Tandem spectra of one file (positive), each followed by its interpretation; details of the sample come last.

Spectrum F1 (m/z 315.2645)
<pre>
• 83.0857 → 9 C6H11+
• 88.1122 → 12 C5H14N+
• 100.1121 → 12 C6H14N+
• 128.0707 → 9 C6H10NO2+
• 170.1541 → 55 C10H20NO+
• 182.1541 → 17 C11H20NO+
• 198.1490 → 100 C11H20NO2+
• 210.1490 → 37
• 228.1597 → 48 C12H22NO3+ (C5H13N lost)
• 315.2645 → 48 C17H35N2O3+ (precursor)
</pre>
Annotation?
Likely formula C17H34N2O3 ([M+H]+, ion C17H35N2O3+). Class: Fatty Acyls. Retention time: 370 s.
Ranked candidates for C17H34N2O3 [M+H]+: CCCCCNC(=O)CCCCC(=O)NCCCCCCO (in silico), p=0.17; none of these, p=0.83

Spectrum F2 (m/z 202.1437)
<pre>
• 87.0441 → 4
• 88.1121 → 5 C5H14N+
• 100.0393 → 28 C4H6NO2+
• 115.0389 → 24 C5H7O3+ (C5H13N lost)
• 142.1227 → 1
• 170.1176 → 100 C9H16NO2+ (CH4O lost)
• 202.1437 → 2 C10H20NO3+ (precursor)
</pre>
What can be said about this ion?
Ion formula C10H20NO3+; adduct and structure open. Retention time: 369 s.

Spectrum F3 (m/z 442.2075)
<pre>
• 114.0915 → 45
• 170.1540 → 45 C10H20NO+
• 196.1334 → 83 C11H18NO2+
• 198.1492 → 83 C11H20NO2+
• 343.1542 → 45 C20H23O5+ (CH9NO4 lost)
• 361.1651 → 60 C20H25O6+ (CH7NO3 lost)
• 379.1758 → 42 C20H27O7+ (CH5NO2 lost)
• 389.1594 → 66 C21H25O7+ (2 H2O + NH3 lost)
• 407.1703 → 100 C21H27O8+ (H2O + NH3 lost)
• 410.3022 → 62
</pre>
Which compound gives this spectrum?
Ion formula C21H32NO9+; adduct and structure open. Retention time: 367 s.

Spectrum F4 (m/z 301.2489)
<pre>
• 88.1122 → 9 C5H14N+
• 111.0441 → 9 C6H7O2+
• 128.0707 → 23 C6H10NO2+
• 168.1384 → 13 C10H18NO+
• 170.1541 → 55 C10H20NO+
• 196.1333 → 56
• 198.1489 → 100 C11H20NO2+
• 214.1439 → 23 C11H20NO3+ (C5H13N lost)
• 283.2382 → 37 C16H31N2O2+ (H2O lost)
• 301.2489 → 32 C16H33N2O3+ (precursor)
</pre>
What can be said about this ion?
Likely formula C16H32N2O3 ([M+H]+, ion C16H33N2O3+). Class: Fatty Acyls. Retention time: 365 s.
Ranked candidates for C16H32N2O3 [M+H]+: CCCCCNC(=O)CCCCC(=O)NCCCCCO (in silico), p=0.18; none of these, p=0.82

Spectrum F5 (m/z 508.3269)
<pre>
• 81.0701 → 2
• 93.0700 → 4 C7H9+
• 109.0649 → 2
• 110.0965 → 65 C7H12N+
• 416.3163 → 5 C26H42NO3+ (C2H4O4 lost)
• 434.3269 → 12 C26H44NO4+ (C2H2O3 lost)
• 454.2962 → 2
• 472.3064 → 16 C28H42NO5+ (2 H2O lost)
• 490.3169 → 54 C28H44NO6+ (H2O lost)
• 508.3273 → 100 C28H46NO7+ (precursor)
</pre>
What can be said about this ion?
Ion formula C28H46NO7+; adduct and structure open. Retention time: 370 s.

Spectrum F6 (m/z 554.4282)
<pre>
• 114.0915 → 100 C6H12NO+
• 170.1541 → 30 C10H20NO+
• 198.1490 → 61 C11H20NO2+
• 209.1650 → 19 C12H21N2O+
• 210.1491 → 60 C12H20NO2+
• 241.1549 → 20 C12H21N2O3+
• 314.2806 → 20 C17H36N3O2+
• 357.2864 → 30 C18H37N4O3+
• 424.3174 → 20 C23H42N3O4+
• 554.4285 → 90 C29H56N5O5+ (precursor)
</pre>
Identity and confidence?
Likely formula C29H55N5O5 ([M+H]+, ion C29H56N5O5+). Retention time: 365 s.

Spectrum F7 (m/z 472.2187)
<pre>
• 89.0599 → 58 C4H9O2+
• 170.1542 → 49 C10H20NO+
• 198.1490 → 91 C11H20NO2+
• 240.1236 → 54 C12H18NO4+
• 257.1509 → 50
• 373.1648 → 50 C21H25O6+ (CH9NO4 lost)
• 391.1765 → 62 C21H27O7+ (CH7NO3 lost)
• 419.1666 → 80
• 437.1816 → 100 C22H29O9+ (H2O + NH3 lost)
• 454.2913 → 70
</pre>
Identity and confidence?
Ion formula C22H34NO10+; adduct and structure open. Retention time: 364 s.

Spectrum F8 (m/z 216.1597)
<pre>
• 85.0649 → 5 C5H9O+
• 111.0441 → 6 C6H7O2+
• 115.0754 → 4
• 129.0546 → 4 C6H9O3+ (C5H13N lost)
• 138.1278 → 3
• 156.1384 → 90 C9H18NO+ (C2H4O2 lost)
• 170.1540 → 8 C10H20NO+ (CH2O2 lost)
• 181.1223 → 4
• 184.1333 → 100 C10H18NO2+ (CH4O lost)
• 198.1489 → 7 C11H20NO2+ (H2O lost)
</pre>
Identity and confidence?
Ion formula C11H22NO3+; adduct and structure open. Class: Fatty Acyls. Retention time: 364 s.

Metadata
Source given for the study: environmental samples
Instrument: Q Exactive
Study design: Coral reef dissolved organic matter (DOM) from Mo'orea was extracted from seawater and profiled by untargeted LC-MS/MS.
Material: seawater DOM (PPL extract)
Setting: coral reef, Mo'orea
Method: Q Exactive LC-MS/MS, PPL extract
Project: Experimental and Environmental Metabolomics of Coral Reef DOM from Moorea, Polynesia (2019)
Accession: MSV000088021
